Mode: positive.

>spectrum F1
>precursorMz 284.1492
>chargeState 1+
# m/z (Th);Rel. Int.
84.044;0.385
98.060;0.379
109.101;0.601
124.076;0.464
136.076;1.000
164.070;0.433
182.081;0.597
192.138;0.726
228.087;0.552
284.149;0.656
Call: The ion is C14H22NO5+. (p = 0.99). RT 3.9 min.
Assigned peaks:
  84.044 = C4H6NO+
  98.060 = C5H8NO+
  109.101 = C8H13+
  124.076 = C7H10NO+
  136.076 = C8H10NO+
  164.070 = C9H10NO2+
  182.081 = C9H12NO3+
  192.138 = C12H18NO+ loss of C2H4O4
  228.087 = C10H14NO5+ loss of C4H8
  284.149 = precursor

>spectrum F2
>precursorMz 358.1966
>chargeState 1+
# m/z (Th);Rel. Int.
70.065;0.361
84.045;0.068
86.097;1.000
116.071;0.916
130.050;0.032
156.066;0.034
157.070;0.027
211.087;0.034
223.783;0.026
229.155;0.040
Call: Likely formula C16H27N3O6 ([M+H]+, ion C16H28N3O6+). Class: Carboxylic acids and derivatives. (p = 0.96). RT 3.8 min.
Possible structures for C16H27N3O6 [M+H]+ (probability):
  CCC(C)C(NC(=O)C(CO)NC(C)=O)C(=O)N1CCCC1C(=O)O (in silico) (0.12)
  something else (0.88)
Assigned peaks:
  70.065 = C4H8N+
  84.045 = C4H6NO+
  86.097 = C5H12N+
  116.071 = C5H10NO2+
  229.155 = C11H21N2O3+

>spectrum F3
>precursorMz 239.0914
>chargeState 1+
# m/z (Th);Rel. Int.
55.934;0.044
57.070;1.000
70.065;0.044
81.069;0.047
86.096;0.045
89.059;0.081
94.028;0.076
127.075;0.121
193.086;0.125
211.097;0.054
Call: The ion is C12H15O5+. (p = 0.97). RT 3.9 min.
Assigned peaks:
  57.070 = C4H9+
  81.069 = C6H9+
  89.059 = C4H9O2+
  127.075 = C7H11O2+
  193.086 = C11H13O3+ loss of CH2O2
  211.097 = C11H15O4+ loss of CO

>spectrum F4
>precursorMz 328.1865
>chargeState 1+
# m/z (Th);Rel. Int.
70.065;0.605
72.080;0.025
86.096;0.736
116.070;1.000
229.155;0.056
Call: Likely formula C15H25N3O5 ([M+H]+, ion C15H26N3O5+). (p = 1.00). RT 3.9 min.
Assigned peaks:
  70.065 = C4H8N+
  86.096 = C5H12N+
  116.070 = C5H10NO2+
  229.155 = C11H21N2O3+ loss of C4H5NO2

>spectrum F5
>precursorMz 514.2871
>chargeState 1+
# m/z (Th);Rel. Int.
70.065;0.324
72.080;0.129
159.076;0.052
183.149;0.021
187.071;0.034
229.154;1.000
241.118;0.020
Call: The ion is C23H40N5O8+. (p = 0.99). RT 3.9 min.
Assigned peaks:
  70.065 = C4H8N+
  72.080 = C4H10N+
  159.076 = C6H11N2O3+
  229.154 = C11H21N2O3+

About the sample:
Sample origin: Amycolatopsis japonicum
Instrument: Orbitrap ID-X
Preparation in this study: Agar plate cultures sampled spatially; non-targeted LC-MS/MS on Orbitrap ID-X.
Sample metadata: setting: agar plate
Title: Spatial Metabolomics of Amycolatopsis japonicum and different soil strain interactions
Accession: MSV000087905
